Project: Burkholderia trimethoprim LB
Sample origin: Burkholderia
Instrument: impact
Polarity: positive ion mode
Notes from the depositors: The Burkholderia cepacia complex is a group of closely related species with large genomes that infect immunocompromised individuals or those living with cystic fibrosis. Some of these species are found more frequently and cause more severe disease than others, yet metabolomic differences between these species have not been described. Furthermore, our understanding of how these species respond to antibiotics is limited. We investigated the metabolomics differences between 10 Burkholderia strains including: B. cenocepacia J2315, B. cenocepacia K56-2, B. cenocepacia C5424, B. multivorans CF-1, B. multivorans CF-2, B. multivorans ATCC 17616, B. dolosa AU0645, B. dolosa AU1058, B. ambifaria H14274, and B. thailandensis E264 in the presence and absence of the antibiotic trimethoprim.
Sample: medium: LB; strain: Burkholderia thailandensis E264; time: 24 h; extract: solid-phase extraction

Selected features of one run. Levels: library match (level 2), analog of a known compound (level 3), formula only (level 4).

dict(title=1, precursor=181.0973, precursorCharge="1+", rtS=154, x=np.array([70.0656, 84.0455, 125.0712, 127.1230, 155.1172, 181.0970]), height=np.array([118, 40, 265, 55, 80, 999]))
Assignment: Composition C9H13N2O2+; not identified further. May be an in-source fragment. Confidence 0.97.
Annotated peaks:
- m/z 70.0656 C4H8N+
- m/z 125.0712 C6H9N2O+
- m/z 181.0970 C9H13N2O2+ precursor

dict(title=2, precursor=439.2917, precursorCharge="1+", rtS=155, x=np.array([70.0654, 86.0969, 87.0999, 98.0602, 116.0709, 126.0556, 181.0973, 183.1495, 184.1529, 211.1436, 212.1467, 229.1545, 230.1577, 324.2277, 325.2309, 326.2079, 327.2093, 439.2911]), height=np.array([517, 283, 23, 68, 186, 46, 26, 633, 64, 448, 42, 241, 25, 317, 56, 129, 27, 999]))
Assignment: Likely formula C22H38N4O5 ([M+H]+, ion C22H39N4O5+). Likely class: Polypeptides. Confidence 0.96.
Annotated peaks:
- m/z 70.0654 C4H8N+
- m/z 86.0969 C5H12N+
- m/z 98.0602 C5H8NO+
- m/z 116.0709 C5H10NO2+
- m/z 126.0556 C6H8NO2+
- m/z 181.0973 C9H13N2O2+
- m/z 324.2277 C17H30N3O3+
- m/z 326.2079 C16H28N3O4+
- m/z 439.2911 C22H39N4O5+ precursor
Possible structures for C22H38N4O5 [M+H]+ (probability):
- CC(C)CC(N)C(=O)N1CCCC1C(=O)N1CCCC1C(=O)NC(CC(C)C)C(=O)O: 4%
- CCC(C)C(NC(=O)C1CCCN1C(=O)C1CCCN1C(=O)C(N)CC(C)C)C(=O)O (in silico): 4%
- CCC(C)C(N)C(=O)N1CCCC1C(=O)N1CCCC1C(=O)NC(C(=O)O)C(C)CC (in silico): 3%
- CCC(C)C(N)C(=O)N1CCCC1C(=O)N1CCCC1C(=O)NC(CC(C)C)C(=O)O (in silico): 3%
- none of these: 86%

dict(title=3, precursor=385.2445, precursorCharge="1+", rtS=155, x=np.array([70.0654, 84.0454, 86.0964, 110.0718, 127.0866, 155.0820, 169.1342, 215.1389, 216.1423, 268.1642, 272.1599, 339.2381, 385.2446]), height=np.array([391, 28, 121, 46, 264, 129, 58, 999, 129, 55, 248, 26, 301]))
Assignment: Likely formula C18H32N4O5 ([M+H]+, ion C18H33N4O5+). Likely class: Polypeptides. Confidence 1.00.
Annotated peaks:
- m/z 70.0654 C4H8N+
- m/z 86.0964 C5H12N+
- m/z 110.0718 C5H8N3+
- m/z 127.0866 C6H11N2O+
- m/z 155.0820 C7H11N2O2+
- m/z 169.1342 C9H17N2O+
- m/z 215.1389 C10H19N2O3+
- m/z 268.1642 C13H22N3O3+
- m/z 272.1599 C12H22N3O4+
- m/z 385.2446 C18H33N4O5+ precursor
Possible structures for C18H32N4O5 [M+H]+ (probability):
- CC(C)CC(N)C(=O)NCC(=O)N1CCCC1C(=O)NC(C(=O)O)C(C)C (in silico): 11%
- CCC(C)C(N)C(=O)NCC(=O)N1CCCC1C(=O)NC(C(=O)O)C(C)C (in silico): 9%
- none of these: 80%

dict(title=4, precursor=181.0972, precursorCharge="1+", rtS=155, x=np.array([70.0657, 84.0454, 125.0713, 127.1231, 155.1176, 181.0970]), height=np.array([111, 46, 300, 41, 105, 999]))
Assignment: Composition C9H13N2O2+; not identified further. May be an in-source fragment. Confidence 0.99.
Annotated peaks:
- m/z 70.0657 C4H8N+
- m/z 125.0713 C6H9N2O+
- m/z 181.0970 C9H13N2O2+ precursor

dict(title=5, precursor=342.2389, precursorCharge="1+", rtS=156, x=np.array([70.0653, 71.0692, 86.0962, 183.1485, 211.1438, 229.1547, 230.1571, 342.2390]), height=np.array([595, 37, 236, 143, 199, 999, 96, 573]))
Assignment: Level 2: diprotin A | C17H31N3O4 | [M+H]+ | CCC(C)C(N)C(=O)N1CCCC1C(=O)NC(C(=O)O)C(C)CC Regioisomers cannot be ruled out by MS2.
Annotated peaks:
- m/z 70.0653 C4H8N+
- m/z 86.0962 C5H12N+
- m/z 342.2390 C17H32N3O4+ precursor

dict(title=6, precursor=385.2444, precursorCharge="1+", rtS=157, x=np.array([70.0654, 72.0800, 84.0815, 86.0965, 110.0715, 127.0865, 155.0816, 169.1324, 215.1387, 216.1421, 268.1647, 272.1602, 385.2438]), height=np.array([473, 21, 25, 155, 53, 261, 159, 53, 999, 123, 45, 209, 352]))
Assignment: Likely formula C18H32N4O5 ([M+H]+, ion C18H33N4O5+). Confidence 1.00.
Annotated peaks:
- m/z 70.0654 C4H8N+
- m/z 86.0965 C5H12N+
- m/z 110.0715 C5H8N3+
- m/z 127.0865 C6H11N2O+
- m/z 155.0816 C7H11N2O2+
- m/z 169.1324 C9H17N2O+
- m/z 215.1387 C10H19N2O3+
- m/z 268.1647 C13H22N3O3+
- m/z 272.1602 C12H22N3O4+
- m/z 385.2438 C18H33N4O5+ precursor
Possible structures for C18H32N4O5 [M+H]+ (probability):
- CC(C)CC(N)C(=O)NCC(=O)N1CCCC1C(=O)NC(C(=O)O)C(C)C (in silico): 11%
- CCC(C)C(N)C(=O)NCC(=O)N1CCCC1C(=O)NC(C(=O)O)C(C)C (in silico): 9%
- none of these: 80%

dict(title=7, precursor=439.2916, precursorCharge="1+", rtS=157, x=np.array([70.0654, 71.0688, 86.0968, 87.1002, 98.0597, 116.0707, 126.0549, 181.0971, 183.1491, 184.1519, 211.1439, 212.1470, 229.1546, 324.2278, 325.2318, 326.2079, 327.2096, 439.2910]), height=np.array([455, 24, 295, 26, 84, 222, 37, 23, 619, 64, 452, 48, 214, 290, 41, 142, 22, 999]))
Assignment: Likely formula C22H38N4O5 ([M+H]+, ion C22H39N4O5+). Confidence 0.96.
Annotated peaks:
- m/z 70.0654 C4H8N+
- m/z 86.0968 C5H12N+
- m/z 98.0597 C5H8NO+
- m/z 116.0707 C5H10NO2+
- m/z 126.0549 C6H8NO2+
- m/z 324.2278 C17H30N3O3+
- m/z 326.2079 C16H28N3O4+
- m/z 439.2910 C22H39N4O5+ precursor
Possible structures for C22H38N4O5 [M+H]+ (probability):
- CC(C)CC(N)C(=O)N1CCCC1C(=O)N1CCCC1C(=O)NC(CC(C)C)C(=O)O: 4%
- CCC(C)C(NC(=O)C1CCCN1C(=O)C1CCCN1C(=O)C(N)CC(C)C)C(=O)O (in silico): 4%
- CCC(C)C(N)C(=O)N1CCCC1C(=O)N1CCCC1C(=O)NC(C(=O)O)C(C)CC (in silico): 3%
- CCC(C)C(N)C(=O)N1CCCC1C(=O)N1CCCC1C(=O)NC(CC(C)C)C(=O)O (in silico): 3%
- none of these: 86%

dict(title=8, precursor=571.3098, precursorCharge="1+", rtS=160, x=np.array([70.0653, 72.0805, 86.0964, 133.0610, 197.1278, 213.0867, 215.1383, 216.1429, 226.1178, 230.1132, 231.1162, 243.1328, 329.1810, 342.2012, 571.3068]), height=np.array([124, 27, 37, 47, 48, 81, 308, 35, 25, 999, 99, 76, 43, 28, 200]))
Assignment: Likely formula C25H42N6O9 ([M+H]+, ion C25H43N6O9+). Likely class: Polypeptides. Confidence 0.98.
Annotated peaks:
- m/z 70.0653 C4H8N+
- m/z 133.0610 C4H9N2O3+
- m/z 197.1278 C10H17N2O2+
- m/z 215.1383 C10H19N2O3+
- m/z 230.1132 C9H16N3O4+
- m/z 243.1328 C11H19N2O4+
- m/z 571.3068 C25H43N6O9+ precursor
Possible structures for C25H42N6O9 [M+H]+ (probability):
- CCC(C)C(NC(=O)C(N)CCC(=O)O)C(=O)NC(C(=O)N1CCCC1C(=O)NC(CC(N)=O)C(=O)O)C(C)C: 49%
- none of these: 51%

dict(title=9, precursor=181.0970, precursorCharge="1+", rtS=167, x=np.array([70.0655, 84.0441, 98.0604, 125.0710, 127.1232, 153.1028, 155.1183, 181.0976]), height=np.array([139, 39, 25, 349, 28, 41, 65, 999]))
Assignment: Composition C9H13N2O2+; not identified further. Confidence 0.99.
Annotated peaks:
- m/z 70.0655 C4H8N+
- m/z 84.0441 C4H6NO+
- m/z 98.0604 C5H8NO+
- m/z 125.0710 C6H9N2O+
- m/z 153.1028 C8H13N2O+
- m/z 181.0976 C9H13N2O2+ precursor

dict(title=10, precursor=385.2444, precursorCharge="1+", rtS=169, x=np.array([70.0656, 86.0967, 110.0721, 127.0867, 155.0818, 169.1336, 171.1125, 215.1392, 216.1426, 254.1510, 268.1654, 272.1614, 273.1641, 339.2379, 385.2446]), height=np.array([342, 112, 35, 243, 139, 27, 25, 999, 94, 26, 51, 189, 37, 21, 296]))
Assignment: Likely formula C18H32N4O5 ([M+H]+, ion C18H33N4O5+). Confidence 1.00.
Annotated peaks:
- m/z 70.0656 C4H8N+
- m/z 86.0967 C5H12N+
- m/z 127.0867 C6H11N2O+
- m/z 155.0818 C7H11N2O2+
- m/z 215.1392 C10H19N2O3+
- m/z 268.1654 C13H22N3O3+
- m/z 385.2446 C18H33N4O5+ precursor
Possible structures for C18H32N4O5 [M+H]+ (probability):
- CC(C)CC(N)C(=O)NCC(=O)N1CCCC1C(=O)NC(C(=O)O)C(C)C (in silico): 11%
- CCC(C)C(N)C(=O)NCC(=O)N1CCCC1C(=O)NC(C(=O)O)C(C)C (in silico): 9%
- none of these: 80%

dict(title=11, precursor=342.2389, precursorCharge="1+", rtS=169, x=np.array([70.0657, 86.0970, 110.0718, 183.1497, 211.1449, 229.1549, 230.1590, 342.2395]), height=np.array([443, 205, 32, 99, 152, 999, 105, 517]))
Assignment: Putatively diprotin A (C17H31N3O4, [M+H]+): CCC(C)C(N)C(=O)N1CCCC1C(=O)NC(C(=O)O)C(C)CC Stereochemistry is not determined.
Annotated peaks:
- m/z 70.0657 C4H8N+
- m/z 86.0970 C5H12N+
- m/z 342.2395 C17H32N3O4+ precursor

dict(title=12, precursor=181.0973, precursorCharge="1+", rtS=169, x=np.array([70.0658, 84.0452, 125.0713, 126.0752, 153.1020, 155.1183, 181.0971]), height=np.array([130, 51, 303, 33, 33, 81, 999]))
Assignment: Composition C9H13N2O2+; not identified further. Confidence 0.99.
Annotated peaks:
- m/z 70.0658 C4H8N+
- m/z 84.0452 C4H6NO+
- m/z 125.0713 C6H9N2O+
- m/z 153.1020 C8H13N2O+
- m/z 181.0971 C9H13N2O2+ precursor

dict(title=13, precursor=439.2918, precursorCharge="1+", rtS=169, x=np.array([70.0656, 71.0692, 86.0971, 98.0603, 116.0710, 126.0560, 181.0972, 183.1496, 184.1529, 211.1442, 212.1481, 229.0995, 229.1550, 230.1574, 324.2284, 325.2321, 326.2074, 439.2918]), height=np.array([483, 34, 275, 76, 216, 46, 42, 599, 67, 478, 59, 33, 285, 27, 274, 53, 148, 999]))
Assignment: Likely formula C22H38N4O5 ([M+H]+, ion C22H39N4O5+). Confidence 0.96.
Annotated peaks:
- m/z 70.0656 C4H8N+
- m/z 86.0971 C5H12N+
- m/z 98.0603 C5H8NO+
- m/z 116.0710 C5H10NO2+
- m/z 181.0972 C9H13N2O2+
- m/z 229.0995 C18H13+
- m/z 324.2284 C17H30N3O3+
- m/z 326.2074 C16H28N3O4+
- m/z 439.2918 C22H39N4O5+ precursor
Possible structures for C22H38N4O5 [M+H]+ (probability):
- CC(C)CC(N)C(=O)N1CCCC1C(=O)N1CCCC1C(=O)NC(CC(C)C)C(=O)O: 4%
- CCC(C)C(NC(=O)C1CCCN1C(=O)C1CCCN1C(=O)C(N)CC(C)C)C(=O)O (in silico): 4%
- CCC(C)C(N)C(=O)N1CCCC1C(=O)N1CCCC1C(=O)NC(C(=O)O)C(C)CC (in silico): 3%
- CCC(C)C(N)C(=O)N1CCCC1C(=O)N1CCCC1C(=O)NC(CC(C)C)C(=O)O (in silico): 3%
- none of these: 86%

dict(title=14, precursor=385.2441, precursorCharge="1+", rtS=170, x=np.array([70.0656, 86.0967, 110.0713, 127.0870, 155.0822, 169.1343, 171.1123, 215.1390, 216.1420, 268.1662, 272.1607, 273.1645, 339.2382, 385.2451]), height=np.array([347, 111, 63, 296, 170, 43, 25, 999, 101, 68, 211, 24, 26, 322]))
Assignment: Likely formula C18H32N4O5 ([M+H]+, ion C18H33N4O5+). Confidence 1.00.
Annotated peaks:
- m/z 70.0656 C4H8N+
- m/z 86.0967 C5H12N+
- m/z 110.0713 C5H8N3+
- m/z 127.0870 C6H11N2O+
- m/z 155.0822 C7H11N2O2+
- m/z 169.1343 C9H17N2O+
- m/z 215.1390 C10H19N2O3+
- m/z 268.1662 C13H22N3O3+
- m/z 272.1607 C12H22N3O4+
- m/z 385.2451 C18H33N4O5+ precursor
Possible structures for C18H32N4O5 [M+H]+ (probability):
- CC(C)CC(N)C(=O)NCC(=O)N1CCCC1C(=O)NC(C(=O)O)C(C)C (in silico): 11%
- CCC(C)C(N)C(=O)NCC(=O)N1CCCC1C(=O)NC(C(=O)O)C(C)C (in silico): 9%
- none of these: 80%

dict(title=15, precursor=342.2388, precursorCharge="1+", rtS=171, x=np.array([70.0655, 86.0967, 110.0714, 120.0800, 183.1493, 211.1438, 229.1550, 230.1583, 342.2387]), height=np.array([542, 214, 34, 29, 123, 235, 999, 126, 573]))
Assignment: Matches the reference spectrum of diprotin A. Formula C17H31N3O4, ion [M+H]+, structure CCC(C)C(N)C(=O)N1CCCC1C(=O)NC(C(=O)O)C(C)CC. A positional isomer or stereoisomer could give the same spectrum.
Annotated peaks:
- m/z 70.0655 C4H8N+
- m/z 86.0967 C5H12N+
- m/z 342.2387 C17H32N3O4+ precursor

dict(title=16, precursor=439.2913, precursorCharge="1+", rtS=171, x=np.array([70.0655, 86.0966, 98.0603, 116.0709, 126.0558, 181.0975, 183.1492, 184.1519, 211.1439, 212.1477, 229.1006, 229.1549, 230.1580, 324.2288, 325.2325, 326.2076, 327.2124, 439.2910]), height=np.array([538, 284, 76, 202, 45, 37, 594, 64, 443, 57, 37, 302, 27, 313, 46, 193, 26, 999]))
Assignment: Likely formula C22H38N4O5 ([M+H]+, ion C22H39N4O5+). Confidence 0.97.
Annotated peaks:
- m/z 70.0655 C4H8N+
- m/z 86.0966 C5H12N+
- m/z 98.0603 C5H8NO+
- m/z 116.0709 C5H10NO2+
- m/z 126.0558 C6H8NO2+
- m/z 181.0975 C9H13N2O2+
- m/z 229.1006 C18H13+
- m/z 324.2288 C17H30N3O3+
- m/z 326.2076 C16H28N3O4+
- m/z 439.2910 C22H39N4O5+ precursor
Possible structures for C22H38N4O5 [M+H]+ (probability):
- CC(C)CC(N)C(=O)N1CCCC1C(=O)N1CCCC1C(=O)NC(CC(C)C)C(=O)O: 4%
- CCC(C)C(NC(=O)C1CCCN1C(=O)C1CCCN1C(=O)C(N)CC(C)C)C(=O)O (in silico): 4%
- CCC(C)C(N)C(=O)N1CCCC1C(=O)N1CCCC1C(=O)NC(C(=O)O)C(C)CC (in silico): 3%
- CCC(C)C(N)C(=O)N1CCCC1C(=O)N1CCCC1C(=O)NC(CC(C)C)C(=O)O (in silico): 3%
- none of these: 86%

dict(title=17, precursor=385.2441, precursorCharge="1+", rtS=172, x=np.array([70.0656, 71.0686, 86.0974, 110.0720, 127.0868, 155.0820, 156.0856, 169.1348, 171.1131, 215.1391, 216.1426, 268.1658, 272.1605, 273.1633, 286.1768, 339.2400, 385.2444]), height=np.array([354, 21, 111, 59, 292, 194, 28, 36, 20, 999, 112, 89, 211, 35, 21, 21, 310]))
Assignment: Likely formula C18H32N4O5 ([M+H]+, ion C18H33N4O5+). Confidence 1.00.
Annotated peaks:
- m/z 70.0656 C4H8N+
- m/z 110.0720 C5H8N3+
- m/z 127.0868 C6H11N2O+
- m/z 155.0820 C7H11N2O2+
- m/z 215.1391 C10H19N2O3+
- m/z 268.1658 C13H22N3O3+
- m/z 272.1605 C12H22N3O4+
- m/z 385.2444 C18H33N4O5+ precursor
Possible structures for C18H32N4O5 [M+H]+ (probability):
- CC(C)CC(N)C(=O)NCC(=O)N1CCCC1C(=O)NC(C(=O)O)C(C)C (in silico): 11%
- CCC(C)C(N)C(=O)NCC(=O)N1CCCC1C(=O)NC(C(=O)O)C(C)C (in silico): 9%
- none of these: 80%

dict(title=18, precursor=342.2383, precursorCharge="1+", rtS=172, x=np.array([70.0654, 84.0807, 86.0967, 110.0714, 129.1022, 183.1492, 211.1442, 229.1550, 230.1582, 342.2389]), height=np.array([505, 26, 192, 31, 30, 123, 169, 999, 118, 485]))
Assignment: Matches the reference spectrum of diprotin A. Formula C17H31N3O4, ion [M+H]+, structure CCC(C)C(N)C(=O)N1CCCC1C(=O)NC(C(=O)O)C(C)CC. Stereochemistry is not determined.
Annotated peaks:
- m/z 70.0654 C4H8N+
- m/z 84.0807 C5H10N+
- m/z 86.0967 C5H12N+
- m/z 129.1022 C6H13N2O+
- m/z 342.2389 C17H32N3O4+ precursor

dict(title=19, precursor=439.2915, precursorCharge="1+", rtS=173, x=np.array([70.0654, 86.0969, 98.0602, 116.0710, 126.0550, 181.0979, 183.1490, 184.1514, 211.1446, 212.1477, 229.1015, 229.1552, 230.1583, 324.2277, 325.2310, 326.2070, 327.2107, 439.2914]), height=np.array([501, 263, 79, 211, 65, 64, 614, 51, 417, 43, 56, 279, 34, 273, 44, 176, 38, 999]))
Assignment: Likely formula C22H38N4O5 ([M+H]+, ion C22H39N4O5+). Confidence 0.97.
Annotated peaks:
- m/z 70.0654 C4H8N+
- m/z 86.0969 C5H12N+
- m/z 98.0602 C5H8NO+
- m/z 116.0710 C5H10NO2+
- m/z 126.0550 C6H8NO2+
- m/z 181.0979 C9H13N2O2+
- m/z 229.1015 C18H13+
- m/z 324.2277 C17H30N3O3+
- m/z 326.2070 C16H28N3O4+
- m/z 439.2914 C22H39N4O5+ precursor
Possible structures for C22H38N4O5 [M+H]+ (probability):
- CC(C)CC(N)C(=O)N1CCCC1C(=O)N1CCCC1C(=O)NC(CC(C)C)C(=O)O: 4%
- CCC(C)C(NC(=O)C1CCCN1C(=O)C1CCCN1C(=O)C(N)CC(C)C)C(=O)O (in silico): 4%
- CCC(C)C(N)C(=O)N1CCCC1C(=O)N1CCCC1C(=O)NC(C(=O)O)C(C)CC (in silico): 3%
- CCC(C)C(N)C(=O)N1CCCC1C(=O)N1CCCC1C(=O)NC(CC(C)C)C(=O)O (in silico): 3%
- none of these: 86%

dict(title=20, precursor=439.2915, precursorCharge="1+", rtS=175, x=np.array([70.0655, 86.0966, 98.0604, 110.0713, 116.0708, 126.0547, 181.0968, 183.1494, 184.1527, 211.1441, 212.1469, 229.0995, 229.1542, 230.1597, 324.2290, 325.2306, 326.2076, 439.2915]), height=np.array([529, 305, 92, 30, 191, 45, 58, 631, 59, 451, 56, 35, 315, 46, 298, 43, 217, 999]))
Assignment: Likely formula C22H38N4O5 ([M+H]+, ion C22H39N4O5+). Likely class: Polypeptides. Confidence 0.96.
Annotated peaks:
- m/z 70.0655 C4H8N+
- m/z 86.0966 C5H12N+
- m/z 98.0604 C5H8NO+
- m/z 110.0713 C5H8N3+
- m/z 116.0708 C5H10NO2+
- m/z 126.0547 C6H8NO2+
- m/z 181.0968 C9H13N2O2+
- m/z 229.0995 C18H13+
- m/z 326.2076 C16H28N3O4+
- m/z 439.2915 C22H39N4O5+ precursor
Possible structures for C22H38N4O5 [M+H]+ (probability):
- CC(C)CC(N)C(=O)N1CCCC1C(=O)N1CCCC1C(=O)NC(CC(C)C)C(=O)O: 4%
- CCC(C)C(NC(=O)C1CCCN1C(=O)C1CCCN1C(=O)C(N)CC(C)C)C(=O)O (in silico): 4%
- CCC(C)C(N)C(=O)N1CCCC1C(=O)N1CCCC1C(=O)NC(C(=O)O)C(C)CC (in silico): 3%
- CCC(C)C(N)C(=O)N1CCCC1C(=O)N1CCCC1C(=O)NC(CC(C)C)C(=O)O (in silico): 3%
- none of these: 86%

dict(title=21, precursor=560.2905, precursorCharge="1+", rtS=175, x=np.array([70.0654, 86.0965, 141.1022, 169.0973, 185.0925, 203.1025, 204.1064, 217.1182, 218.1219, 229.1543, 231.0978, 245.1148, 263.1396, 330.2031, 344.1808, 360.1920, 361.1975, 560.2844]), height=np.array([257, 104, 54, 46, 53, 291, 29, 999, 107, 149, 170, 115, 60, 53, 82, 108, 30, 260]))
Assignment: Likely formula C24H41N5O10 ([M+H]+, ion C24H42N5O10+). Likely class: Polypeptides. Confidence 0.94.
Annotated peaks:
- m/z 70.0654 C4H8N+
- m/z 86.0965 C5H12N+
- m/z 141.1022 C7H13N2O+
- m/z 169.0973 C8H13N2O2+
- m/z 185.0925 C8H13N2O3+
- m/z 203.1025 C8H15N2O4+
- m/z 217.1182 C9H17N2O4+
- m/z 231.0978 C9H15N2O5+
- m/z 245.1148 C13H15N3O2+•
- m/z 263.1396 C14H19N2O3+
- m/z 344.1808 C15H26N3O6+
- m/z 360.1920 C21H28O5+•
Possible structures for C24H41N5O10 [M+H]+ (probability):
- CCC(C)C(NC(=O)C(CCC(=O)O)NC(=O)C(N)C(C)O)C(=O)N1CCCC1C(=O)NC(C(=O)O)C(C)O (in silico): 12%
- CC(C)CC(NC(=O)C(CCC(=O)O)NC(=O)C(N)C(C)O)C(=O)N1CCCC1C(=O)NC(C(=O)O)C(C)O (in silico): 7%
- none of these: 81%

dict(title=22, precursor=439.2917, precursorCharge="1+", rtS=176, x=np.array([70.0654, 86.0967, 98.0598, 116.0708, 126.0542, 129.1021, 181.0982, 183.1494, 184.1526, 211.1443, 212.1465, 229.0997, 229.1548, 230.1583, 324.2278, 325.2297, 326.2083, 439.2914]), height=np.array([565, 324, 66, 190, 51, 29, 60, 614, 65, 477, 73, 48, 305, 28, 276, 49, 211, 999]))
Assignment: Likely formula C22H38N4O5 ([M+H]+, ion C22H39N4O5+). Likely class: Polypeptides. Confidence 0.97.
Annotated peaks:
- m/z 70.0654 C4H8N+
- m/z 86.0967 C5H12N+
- m/z 98.0598 C5H8NO+
- m/z 116.0708 C5H10NO2+
- m/z 126.0542 C6H8NO2+
- m/z 129.1021 C6H13N2O+
- m/z 229.0997 C18H13+
- m/z 324.2278 C17H30N3O3+
- m/z 439.2914 C22H39N4O5+ precursor
Possible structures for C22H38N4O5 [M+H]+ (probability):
- CC(C)CC(N)C(=O)N1CCCC1C(=O)N1CCCC1C(=O)NC(CC(C)C)C(=O)O: 4%
- CCC(C)C(NC(=O)C1CCCN1C(=O)C1CCCN1C(=O)C(N)CC(C)C)C(=O)O (in silico): 4%
- CCC(C)C(N)C(=O)N1CCCC1C(=O)N1CCCC1C(=O)NC(C(=O)O)C(C)CC (in silico): 3%
- CCC(C)C(N)C(=O)N1CCCC1C(=O)N1CCCC1C(=O)NC(CC(C)C)C(=O)O (in silico): 3%
- none of these: 86%

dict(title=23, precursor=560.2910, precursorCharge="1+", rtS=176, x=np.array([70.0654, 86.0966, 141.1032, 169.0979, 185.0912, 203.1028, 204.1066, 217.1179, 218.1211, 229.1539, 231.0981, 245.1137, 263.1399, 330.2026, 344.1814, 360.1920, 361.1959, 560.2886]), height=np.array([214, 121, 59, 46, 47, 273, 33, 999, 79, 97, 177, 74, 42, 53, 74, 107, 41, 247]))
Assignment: Likely formula C24H41N5O10 ([M+H]+, ion C24H42N5O10+). Confidence 0.95.
Annotated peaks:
- m/z 70.0654 C4H8N+
- m/z 86.0966 C5H12N+
- m/z 169.0979 C8H13N2O2+
- m/z 185.0912 C8H13N2O3+
- m/z 203.1028 C8H15N2O4+
- m/z 217.1179 C9H17N2O4+
- m/z 231.0981 C9H15N2O5+
- m/z 245.1137 C10H17N2O5+
- m/z 263.1399 C14H19N2O3+
- m/z 330.2026 C15H28N3O5+
- m/z 344.1814 C15H26N3O6+
- m/z 360.1920 C21H28O5+•
- m/z 560.2886 C24H42N5O10+ precursor
Possible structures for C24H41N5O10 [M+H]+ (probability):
- CCC(C)C(NC(=O)C(CCC(=O)O)NC(=O)C(N)C(C)O)C(=O)N1CCCC1C(=O)NC(C(=O)O)C(C)O (in silico): 12%
- CC(C)CC(NC(=O)C(CCC(=O)O)NC(=O)C(N)C(C)O)C(=O)N1CCCC1C(=O)NC(C(=O)O)C(C)O (in silico): 7%
- none of these: 81%

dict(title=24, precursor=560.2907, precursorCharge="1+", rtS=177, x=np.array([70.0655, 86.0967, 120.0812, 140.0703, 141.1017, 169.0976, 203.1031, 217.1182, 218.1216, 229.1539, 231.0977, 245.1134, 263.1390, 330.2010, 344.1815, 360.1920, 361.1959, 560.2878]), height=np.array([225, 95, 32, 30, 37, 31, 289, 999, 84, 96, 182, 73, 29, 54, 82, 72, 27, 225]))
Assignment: Likely formula C24H41N5O10 ([M+H]+, ion C24H42N5O10+). Confidence 0.95.
Annotated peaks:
- m/z 70.0655 C4H8N+
- m/z 86.0967 C5H12N+
- m/z 203.1031 C8H15N2O4+
- m/z 217.1182 C9H17N2O4+
- m/z 231.0977 C9H15N2O5+
- m/z 245.1134 C10H17N2O5+
- m/z 330.2010 C15H28N3O5+
- m/z 344.1815 C15H26N3O6+
- m/z 560.2878 C24H42N5O10+ precursor
Possible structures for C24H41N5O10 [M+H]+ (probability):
- CCC(C)C(NC(=O)C(CCC(=O)O)NC(=O)C(N)C(C)O)C(=O)N1CCCC1C(=O)NC(C(=O)O)C(C)O (in silico): 12%
- CC(C)CC(NC(=O)C(CCC(=O)O)NC(=O)C(N)C(C)O)C(=O)N1CCCC1C(=O)NC(C(=O)O)C(C)O (in silico): 7%
- none of these: 81%

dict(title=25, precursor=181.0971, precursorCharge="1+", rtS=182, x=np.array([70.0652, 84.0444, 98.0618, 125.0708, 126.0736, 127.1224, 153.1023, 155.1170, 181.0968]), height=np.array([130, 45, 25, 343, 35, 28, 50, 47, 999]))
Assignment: Composition C9H13N2O2+; not identified further. Confidence 0.99.
Annotated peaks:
- m/z 70.0652 C4H8N+
- m/z 84.0444 C4H6NO+
- m/z 125.0708 C6H9N2O+
- m/z 153.1023 C8H13N2O+
- m/z 181.0968 C9H13N2O2+ precursor

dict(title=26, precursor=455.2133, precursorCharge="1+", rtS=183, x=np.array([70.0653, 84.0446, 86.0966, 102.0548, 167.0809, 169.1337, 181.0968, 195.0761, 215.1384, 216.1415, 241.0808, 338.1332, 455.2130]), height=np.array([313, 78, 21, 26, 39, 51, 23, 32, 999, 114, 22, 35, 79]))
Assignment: Likely formula C20H30N4O8 ([M+H]+, ion C20H31N4O8+). Confidence 0.94.
Annotated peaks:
- m/z 70.0653 C4H8N+
- m/z 84.0446 C4H6NO+
- m/z 169.1337 C9H17N2O+
- m/z 215.1384 C10H19N2O3+
- m/z 455.2130 C20H31N4O8+ precursor
Possible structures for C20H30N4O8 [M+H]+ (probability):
- CC(C)C(NC(=O)C1CCCN1C(=O)C(CCC(=O)O)NC(=O)C1CCC(=O)N1)C(=O)O (in silico): 20%
- none of these: 80%

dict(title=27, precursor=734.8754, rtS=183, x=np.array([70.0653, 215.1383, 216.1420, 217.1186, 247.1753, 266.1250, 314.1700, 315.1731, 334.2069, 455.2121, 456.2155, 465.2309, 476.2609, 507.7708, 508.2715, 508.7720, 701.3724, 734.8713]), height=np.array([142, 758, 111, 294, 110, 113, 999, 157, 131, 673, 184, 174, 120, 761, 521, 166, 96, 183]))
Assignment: No confident match or formula.

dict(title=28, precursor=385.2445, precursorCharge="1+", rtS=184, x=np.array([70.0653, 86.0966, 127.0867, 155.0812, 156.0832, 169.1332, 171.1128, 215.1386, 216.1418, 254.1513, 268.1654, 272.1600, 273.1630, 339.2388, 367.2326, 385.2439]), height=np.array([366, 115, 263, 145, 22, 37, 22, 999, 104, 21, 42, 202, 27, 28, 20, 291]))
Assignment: Likely formula C18H32N4O5 ([M+H]+, ion C18H33N4O5+). Likely class: Polypeptides. Confidence 1.00.
Annotated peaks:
- m/z 70.0653 C4H8N+
- m/z 86.0966 C5H12N+
- m/z 127.0867 C6H11N2O+
- m/z 155.0812 C7H11N2O2+
- m/z 215.1386 C10H19N2O3+
- m/z 268.1654 C13H22N3O3+
- m/z 272.1600 C12H22N3O4+
- m/z 385.2439 C18H33N4O5+ precursor
Possible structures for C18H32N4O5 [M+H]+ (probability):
- CC(C)CC(N)C(=O)NCC(=O)N1CCCC1C(=O)NC(C(=O)O)C(C)C (in silico): 11%
- CCC(C)C(N)C(=O)NCC(=O)N1CCCC1C(=O)NC(C(=O)O)C(C)C (in silico): 9%
- none of these: 80%

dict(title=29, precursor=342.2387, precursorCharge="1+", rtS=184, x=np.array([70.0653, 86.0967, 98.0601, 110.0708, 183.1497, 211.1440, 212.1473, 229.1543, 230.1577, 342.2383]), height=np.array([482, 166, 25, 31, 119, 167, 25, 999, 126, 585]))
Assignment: Neutral formula C17H31N3O4 ([M+H]+); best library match diprotin A, SMILES CCC(C)C(N)C(=O)N1CCCC1C(=O)NC(C(=O)O)C(C)CC. Regioisomers cannot be ruled out by MS2.
Annotated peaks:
- m/z 70.0653 C4H8N+
- m/z 86.0967 C5H12N+
- m/z 98.0601 C5H8NO+
- m/z 342.2383 C17H32N3O4+ precursor
